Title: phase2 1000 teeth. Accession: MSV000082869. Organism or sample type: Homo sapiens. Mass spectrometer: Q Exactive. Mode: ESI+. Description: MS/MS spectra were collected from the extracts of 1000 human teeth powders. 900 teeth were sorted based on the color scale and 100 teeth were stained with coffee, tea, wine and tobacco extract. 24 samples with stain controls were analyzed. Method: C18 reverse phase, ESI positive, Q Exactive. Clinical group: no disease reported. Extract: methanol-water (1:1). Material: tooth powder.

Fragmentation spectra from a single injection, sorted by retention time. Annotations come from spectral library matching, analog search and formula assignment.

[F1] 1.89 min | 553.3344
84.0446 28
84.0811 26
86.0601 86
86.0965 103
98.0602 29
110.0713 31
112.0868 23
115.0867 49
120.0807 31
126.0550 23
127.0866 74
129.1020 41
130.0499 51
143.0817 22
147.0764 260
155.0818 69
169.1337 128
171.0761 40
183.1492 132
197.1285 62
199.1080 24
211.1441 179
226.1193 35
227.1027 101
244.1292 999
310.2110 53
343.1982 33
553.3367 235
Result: C26H45N6O7+; most likely C26H44N6O7 as [M+H]+. No structure assigned. (p = 0.92).
Structure candidates for C26H44N6O7 [M+H]+, most likely first: CC(C)CC(N)C(=O)N1CCCC1C(=O)NC(C(=O)N1CCCC1C(=O)NC(CCC(N)=O)C(=O)O)C(C)C (54%); other (46%)
Peak formulas, by exact mass: 86.0601 = C4H8NO+; 86.0965 = C5H12N+; 115.0867 = C5H11N2O+; 127.0866 = C6H11N2O+; 129.1020 = C6H13N2O+; 130.0499 = C5H8NO3+; 147.0764 = C5H11N2O3+; 155.0818 = C7H11N2O2+; 169.1337 = C9H17N2O+; 171.0761 = C7H11N2O3+; 183.1492 = C10H19N2O+; 197.1285 = C10H17N2O2+; 211.1441 = C11H19N2O2+; 227.1027 = C10H15N2O4+; 244.1292 = C10H18N3O4+; 553.3367 = C26H45N6O7+ (precursor)

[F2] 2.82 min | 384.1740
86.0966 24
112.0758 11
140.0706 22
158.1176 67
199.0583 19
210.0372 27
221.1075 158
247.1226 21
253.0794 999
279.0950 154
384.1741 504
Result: [M+H]+ of Quetiapine (C21H25N3O2S); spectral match. OCCOCCN1CCN(C2=Nc3ccccc3Sc3ccccc32)CC1 Stereochemistry is not determined. Compound class: Organoheterocyclic compounds / Benzothiazepines.
Peak formulas, by exact mass: 158.1176 = C8H16NO2+; 210.0372 = C13H8NS+ (*C1=Nc2ccccc2Sc2ccccc21); 221.1075 = C15H13N2+ (C6H13NO2S lost); 247.1226 = C17H15N2+ (C4H11NO2S lost); 253.0794 = C15H13N2S+ (C6H13NO2 lost); 279.0950 = C17H15N2S+ (C4H11NO2 lost); 384.1741 = C21H26N3O2S+ (precursor)

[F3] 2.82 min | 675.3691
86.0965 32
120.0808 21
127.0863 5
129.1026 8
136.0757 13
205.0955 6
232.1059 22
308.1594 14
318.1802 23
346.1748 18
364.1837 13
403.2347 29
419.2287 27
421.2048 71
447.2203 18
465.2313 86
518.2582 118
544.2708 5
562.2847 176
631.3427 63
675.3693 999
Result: C31H52N6NaO9+; most likely C31H52N6O9 as [M+Na]+. No structure assigned. (p = 0.94).
Peak formulas, by exact mass: 86.0965 = C5H12N+; 120.0808 = C8H10N+; 129.1026 = C6H13N2O+; 136.0757 = C8H10NO+; 232.1059 = C10H15N3NaO2+; 518.2582 = C23H37N5NaO7+ (C8H15NO2 lost); 562.2847 = C25H41N5NaO8+ (C6H11NO lost); 675.3693 = C31H52N6NaO9+ (precursor)

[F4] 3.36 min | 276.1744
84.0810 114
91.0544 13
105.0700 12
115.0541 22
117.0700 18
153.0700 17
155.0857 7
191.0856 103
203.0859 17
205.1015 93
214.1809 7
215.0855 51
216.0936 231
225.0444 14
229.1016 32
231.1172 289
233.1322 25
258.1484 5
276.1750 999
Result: Level 2: cyclobenzaprine | C20H21N | [M+H]+ | CN(C)CCC=C1c2ccccc2C=Cc2ccccc21. Belongs to Benzenoids / Dibenzocycloheptenes.
Peak formulas, by exact mass: 84.0810 = C5H10N+ (C15H12 lost); 91.0544 = C7H7+ benzyl/tropylium; 105.0700 = C8H9+ (C12H13N lost); 115.0541 = C9H7+ (C11H15N lost); 117.0700 = C9H9+ (C11H13N lost); 153.0700 = C12H9+ (C8H13N lost); 155.0857 = C12H11+ (C8H11N lost); 191.0856 = C15H11+ (C5H11N lost); 203.0859 = C16H11+ (*C=C1c2ccccc2C=Cc2ccccc21); 205.1015 = C16H13+ (*C=C1c2ccccc2C=Cc2ccccc21); 216.0936 = C17H12+•; 231.1172 = C18H15+ (C2H7N lost); 233.1322 = C18H17+ (C2H5N lost); 276.1750 = C20H22N+ (precursor)

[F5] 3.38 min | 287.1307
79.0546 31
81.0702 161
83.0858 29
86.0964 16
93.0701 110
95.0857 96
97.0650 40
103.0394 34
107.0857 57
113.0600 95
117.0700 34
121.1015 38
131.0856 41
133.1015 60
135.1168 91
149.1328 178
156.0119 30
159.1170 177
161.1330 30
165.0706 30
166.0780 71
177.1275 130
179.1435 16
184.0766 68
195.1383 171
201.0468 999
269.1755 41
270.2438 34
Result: C17H19ClN2, seen as [M+H]+; assigned to 1-[(4-Chlorophenyl)phenylmethyl]piperazine, Clc1ccc(C(c2ccccc2)N2CCNCC2)cc1. Likely class: Benzene and substituted derivatives. (p = 1.00).
Structure candidates for C17H19ClN2 [M+H]+, most likely first: 1-[(4-Chlorophenyl)phenylmethyl]piperazine, Clc1ccc(C(c2ccccc2)N2CCNCC2)cc1 (100%); other (0%)
Peak formulas, by exact mass: 81.0702 = C6H9+; 93.0701 = C7H9+ (C10H11ClN2 lost); 95.0857 = C7H11+ (C10H9ClN2 lost); 107.0857 = C8H11+ (C9H9ClN2 lost); 131.0856 = C10H11+ (C7H9ClN2 lost); 133.1015 = C10H13+ (C7H7ClN2 lost); 135.1168 = C10H15+ (C7H5ClN2 lost); 149.1328 = C11H17+ (C6H3ClN2 lost); 159.1170 = C12H15+ (C5H5ClN2 lost); 201.0468 = C13H10Cl+ (*C(c1ccccc1)c1ccc(Cl)cc1)

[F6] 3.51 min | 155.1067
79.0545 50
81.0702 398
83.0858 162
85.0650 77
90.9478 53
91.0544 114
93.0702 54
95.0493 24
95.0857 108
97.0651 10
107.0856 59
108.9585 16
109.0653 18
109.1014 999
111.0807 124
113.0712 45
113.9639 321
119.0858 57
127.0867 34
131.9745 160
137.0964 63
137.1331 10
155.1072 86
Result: The ion is C9H15O2+. (p = 1.00).
Peak formulas, by exact mass: 79.0545 = C6H7+ (C3H8O2 lost); 81.0702 = C6H9+ (C3H6O2 lost); 83.0858 = C6H11+ (C3H4O2 lost); 85.0650 = C5H9O+ (C4H6O lost); 91.0544 = C7H7+ (C2H8O2 lost); 93.0702 = C7H9+ (C2H6O2 lost); 95.0857 = C7H11+ (C2H4O2 lost); 107.0856 = C8H11+ (CH4O2 lost); 109.1014 = C8H13+ (CH2O2 lost); 111.0807 = C7H11O+ (C2H4O lost); 119.0858 = C9H11+ (2 H2O lost); 137.0964 = C9H13O+ (H2O lost); 155.1072 = C9H15O2+ (precursor)

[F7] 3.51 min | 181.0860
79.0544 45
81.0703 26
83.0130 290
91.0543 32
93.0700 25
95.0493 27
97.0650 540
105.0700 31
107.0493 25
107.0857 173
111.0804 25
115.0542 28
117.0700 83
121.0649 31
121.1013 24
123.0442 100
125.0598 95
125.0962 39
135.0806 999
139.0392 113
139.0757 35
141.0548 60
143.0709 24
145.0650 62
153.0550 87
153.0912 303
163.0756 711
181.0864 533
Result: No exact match. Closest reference: 3,4-dihydroxyphenylglycol, OCC(O)c1ccc(O)c(O)c1 ([M+H-H2O]+ 153.0546), shifted by +28.0313 (+C2H4). Ion formula C10H13O3+. The scaffold is a hypothesis.
Peak formulas, by exact mass: 79.0544 = C6H7+ (C4H6O3 lost); 81.0703 = C6H9+ (C4H4O3 lost); 93.0700 = C7H9+ (C3H4O3 lost); 95.0493 = C6H7O+ (C4H6O2 lost); 97.0650 = C6H9O+ (C4H4O2 lost); 107.0493 = C7H7O+ (C3H6O2 lost); 107.0857 = C8H11+ (C2H2O3 lost); 111.0804 = C7H11O+ (C3H2O2 lost); 121.0649 = C8H9O+ (C2H4O2 lost); 123.0442 = C7H7O2+ (C3H6O lost); 125.0598 = C7H9O2+ (C3H4O lost); 125.0962 = C8H13O+ (C2O2 lost); 135.0806 = C9H11O+ (CH2O2 lost); 139.0392 = C7H7O3+ (C3H6 lost); 139.0757 = C8H11O2+ (C2H2O lost); 153.0550 = C8H9O3+ (C2H4 lost); 153.0912 = C9H13O2+ (CO lost); 163.0756 = C10H11O2+ (H2O lost); 181.0864 = C10H13O3+ (precursor)

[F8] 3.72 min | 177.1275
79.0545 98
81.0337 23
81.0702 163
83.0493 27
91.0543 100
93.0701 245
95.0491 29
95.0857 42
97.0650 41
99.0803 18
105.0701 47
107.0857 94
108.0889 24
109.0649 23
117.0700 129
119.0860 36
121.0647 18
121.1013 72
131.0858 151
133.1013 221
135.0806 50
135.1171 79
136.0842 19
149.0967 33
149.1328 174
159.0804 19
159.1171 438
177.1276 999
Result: The ion is C12H17O+. (p = 1.00).
Peak formulas, by exact mass: 79.0545 = C6H7+ (C6H10O lost); 81.0337 = C5H5O+ (C7H12 lost); 81.0702 = C6H9+ (C6H8O lost); 83.0493 = C5H7O+ (C7H10 lost); 91.0543 = C7H7+ (C5H10O lost); 93.0701 = C7H9+ (C5H8O lost); 95.0491 = C6H7O+ (C6H10 lost); 95.0857 = C7H11+ (C5H6O lost); 97.0650 = C6H9O+ (C6H8 lost); 99.0803 = C6H11O+ (C6H6 lost); 105.0701 = C8H9+ (C4H8O lost); 107.0857 = C8H11+ (C4H6O lost); 109.0649 = C7H9O+ (C5H8 lost); 117.0700 = C9H9+ (C3H8O lost); 119.0860 = C9H11+ (C3H6O lost); 121.0647 = C8H9O+ (C4H8 lost); 121.1013 = C9H13+ (C3H4O lost); 131.0858 = C10H11+ (C2H6O lost); 133.1013 = C10H13+ (C2H4O lost); 135.0806 = C9H11O+ (C3H6 lost); 135.1171 = C10H15+ (C2H2O lost); 149.0967 = C10H13O+ (C2H4 lost); 149.1328 = C11H17+ (CO lost); 159.1171 = C12H15+ (H2O lost); 177.1276 = C12H17O+ (precursor)

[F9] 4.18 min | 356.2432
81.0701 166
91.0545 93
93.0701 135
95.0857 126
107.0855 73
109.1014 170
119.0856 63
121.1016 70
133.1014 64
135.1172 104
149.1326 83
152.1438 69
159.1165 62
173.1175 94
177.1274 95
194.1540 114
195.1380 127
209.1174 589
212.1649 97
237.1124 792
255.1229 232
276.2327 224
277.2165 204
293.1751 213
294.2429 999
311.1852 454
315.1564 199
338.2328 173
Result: Best ion formula, uncertain: C19H34NO5+. (p = 0.82).
Structure candidates, most likely first: Dodecyl gallate, CCCCCCCCCCCCOC(=O)c1cc(O)c(O)c(O)c1 as [M+NH4]+ (8%); CCCCCC(O)C=CC=C(CCCCCCCC(=O)OC)[N+](=O)[O-] as [M+H]+ (4%); other (88%)
Peak formulas, by exact mass: 81.0701 = C6H9+; 91.0545 = C7H7+; 93.0701 = C7H9+; 95.0857 = C7H11+; 107.0855 = C8H11+; 109.1014 = C8H13+; 119.0856 = C9H11+; 121.1016 = C9H13+; 133.1014 = C10H13+; 135.1172 = C10H15+; 149.1326 = C11H17+; 152.1438 = C10H18N+; 159.1165 = C12H15+ (C7H19NO5 lost); 173.1175 = C9H17O3+ (C10H17NO2 lost); 177.1274 = C12H17O+ (C7H17NO4 lost); 194.1540 = C12H20NO+ (C7H14O4 lost); 195.1380 = C12H19O2+ (C7H15NO3 lost); 209.1174 = C12H17O3+ (C7H17NO2 lost); 212.1649 = C12H22NO2+ (C7H12O3 lost); 255.1229 = C13H19O5+ (C6H15N lost); 276.2327 = C18H30NO+ (CH4O4 lost); 277.2165 = C18H29O2+ (CH5NO3 lost); 293.1751 = C17H25O4+ (C2H9NO lost); 294.2429 = C18H32NO2+ (CH2O3 lost); 311.1852 = C17H27O5+ (C2H7N lost); 338.2328 = C19H32NO4+ (H2O lost)

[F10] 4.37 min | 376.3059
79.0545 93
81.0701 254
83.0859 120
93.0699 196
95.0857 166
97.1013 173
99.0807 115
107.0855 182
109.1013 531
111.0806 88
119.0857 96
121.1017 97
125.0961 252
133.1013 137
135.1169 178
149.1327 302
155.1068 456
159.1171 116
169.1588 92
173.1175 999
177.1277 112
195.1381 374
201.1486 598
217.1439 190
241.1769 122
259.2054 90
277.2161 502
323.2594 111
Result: C20H42NO5+; most likely C20H38O5 as [M+NH4]+. No structure assigned. (p = 0.91).
Peak formulas, by exact mass: 79.0545 = C6H7+; 81.0701 = C6H9+; 83.0859 = C6H11+; 93.0699 = C7H9+; 95.0857 = C7H11+; 97.1013 = C7H13+; 99.0807 = C6H11O+; 107.0855 = C8H11+; 109.1013 = C8H13+; 111.0806 = C7H11O+; 119.0857 = C9H11+; 121.1017 = C9H13+; 125.0961 = C8H13O+; 133.1013 = C10H13+; 135.1169 = C10H15+; 149.1327 = C11H17+; 155.1068 = C9H15O2+; 159.1171 = C12H15+; 169.1588 = C11H21O+; 173.1175 = C9H17O3+; 177.1277 = C12H17O+ (C8H25NO4 lost); 195.1381 = C12H19O2+ (C8H23NO3 lost); 201.1486 = C11H21O3+ (C9H21NO2 lost); 217.1439 = C11H21O4+ (C9H21NO lost); 259.2054 = C18H27O+ (C2H15NO4 lost); 277.2161 = C18H29O2+ (C2H13NO3 lost); 323.2594 = C20H35O3+ (2 H2O + NH3 lost)

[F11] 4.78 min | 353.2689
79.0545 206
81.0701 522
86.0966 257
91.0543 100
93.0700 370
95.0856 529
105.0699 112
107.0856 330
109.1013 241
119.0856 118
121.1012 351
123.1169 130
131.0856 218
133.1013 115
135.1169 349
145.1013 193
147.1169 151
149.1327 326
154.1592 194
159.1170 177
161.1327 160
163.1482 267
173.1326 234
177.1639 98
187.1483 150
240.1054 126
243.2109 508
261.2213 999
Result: C21H36O4, seen as [M+H]+: MG 18:3. The chain is known only by its carbons and double bonds.
Peak formulas, by exact mass: 79.0545 = C6H7+; 81.0701 = C6H9+; 91.0543 = C7H7+; 93.0700 = C7H9+; 95.0856 = C7H11+; 105.0699 = C8H9+; 107.0856 = C8H11+; 109.1013 = C8H13+; 119.0856 = C9H11+; 121.1012 = C9H13+; 123.1169 = C9H15+; 131.0856 = C10H11+; 133.1013 = C10H13+; 135.1169 = C10H15+; 145.1013 = C11H13+; 147.1169 = C11H15+; 149.1327 = C11H17+; 159.1170 = C12H15+ (C9H22O4 lost); 161.1327 = C12H17+ (C9H20O4 lost); 163.1482 = C12H19+ (C9H18O4 lost); 173.1326 = C13H17+ (C8H20O4 lost); 177.1639 = C13H21+ (C8H16O4 lost); 187.1483 = C14H19+ (C7H18O4 lost); 243.2109 = C18H27+ (C3H10O4 lost); 261.2213 = C18H29O+ (C3H8O3 lost)

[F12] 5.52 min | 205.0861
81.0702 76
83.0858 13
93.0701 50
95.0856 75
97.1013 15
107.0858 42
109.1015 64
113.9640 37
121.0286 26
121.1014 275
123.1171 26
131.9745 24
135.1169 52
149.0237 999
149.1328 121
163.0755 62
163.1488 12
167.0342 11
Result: The ion is C12H13O3+. (p = 1.00).
Peak formulas, by exact mass: 81.0702 = C6H9+ (C6H4O3 lost); 93.0701 = C7H9+ (C5H4O3 lost); 107.0858 = C8H11+ (C4H2O3 lost); 121.1014 = C9H13+ (C3O3 lost); 149.0237 = C8H5O3+ (C4H8 lost); 163.0755 = C10H11O2+ (C2H2O lost)

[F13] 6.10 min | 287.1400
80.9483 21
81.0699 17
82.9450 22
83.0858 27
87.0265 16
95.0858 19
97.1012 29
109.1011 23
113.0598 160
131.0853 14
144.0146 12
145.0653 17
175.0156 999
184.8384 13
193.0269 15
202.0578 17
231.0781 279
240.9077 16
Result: C14H24O4P+; most likely C14H23O4P as [M+H]+. No structure assigned. (p = 0.94).
Structure candidates for C14H23O4P [M+H]+, most likely first: (2,4-ditert-butylphenyl) dihydrogen phosphate, CC(C)(C)c1ccc(OP(=O)(O)O)c(C(C)(C)C)c1 (30%); (3,5-ditert-butylphenyl) dihydrogen phosphate, CC(C)(C)c1cc(OP(=O)(O)O)cc(C(C)(C)C)c1 (20%); other (50%)
Peak formulas, by exact mass: 175.0156 = C6H8O4P+ (C8H16 lost); 231.0781 = C10H16O4P+ (C4H8 lost)

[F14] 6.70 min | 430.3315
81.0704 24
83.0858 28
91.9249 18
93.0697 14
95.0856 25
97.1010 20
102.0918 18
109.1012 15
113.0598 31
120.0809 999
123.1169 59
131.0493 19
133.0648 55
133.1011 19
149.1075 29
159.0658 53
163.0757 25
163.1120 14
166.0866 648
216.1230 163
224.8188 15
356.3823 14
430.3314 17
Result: C27H44NO3+; most likely C27H43NO3 as [M+H]+. No structure assigned. Likely class: Carboxylic acids and derivatives. (p = 0.95).
Peak formulas, by exact mass: 120.0809 = C8H10N+; 123.1169 = C9H15+; 133.0648 = C9H9O+; 166.0866 = C9H12NO2+; 430.3314 = C27H44NO3+ (precursor)

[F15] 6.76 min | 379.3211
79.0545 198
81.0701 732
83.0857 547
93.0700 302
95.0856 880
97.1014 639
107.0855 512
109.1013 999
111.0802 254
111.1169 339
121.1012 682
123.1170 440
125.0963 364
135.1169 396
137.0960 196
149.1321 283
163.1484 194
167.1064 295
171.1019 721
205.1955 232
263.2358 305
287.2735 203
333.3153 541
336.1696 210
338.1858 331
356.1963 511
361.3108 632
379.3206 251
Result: The ion is C24H43O3+. (p = 0.94).
Peak formulas, by exact mass: 79.0545 = C6H7+; 81.0701 = C6H9+; 83.0857 = C6H11+; 93.0700 = C7H9+; 95.0856 = C7H11+; 97.1014 = C7H13+; 107.0855 = C8H11+; 109.1013 = C8H13+; 111.0802 = C7H11O+; 111.1169 = C8H15+; 121.1012 = C9H13+; 123.1170 = C9H15+; 125.0963 = C8H13O+; 135.1169 = C10H15+; 137.0960 = C9H13O+; 149.1321 = C11H17+; 163.1484 = C12H19+; 167.1064 = C10H15O2+; 171.1019 = C9H15O3+; 205.1955 = C15H25+ (C9H18O3 lost); 287.2735 = C21H35+ (C3H8O3 lost); 333.3153 = C23H41O+ (CH2O2 lost); 361.3108 = C24H41O2+ (H2O lost); 379.3206 = C24H43O3+ (precursor)

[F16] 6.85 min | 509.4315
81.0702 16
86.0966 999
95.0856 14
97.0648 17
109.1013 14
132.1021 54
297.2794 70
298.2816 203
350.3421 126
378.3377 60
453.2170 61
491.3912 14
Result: C30H57N2O4+; most likely C30H56N2O4 as [M+H]+. No structure assigned. Likely class: Carboxylic acids and derivatives. (p = 0.99).
Peak formulas, by exact mass: 86.0966 = C5H12N+; 132.1021 = C6H14NO2+; 297.2794 = C19H37O2+; 350.3421 = C23H44NO+ (C7H13NO3 lost); 378.3377 = C24H44NO2+ (C6H13NO2 lost)
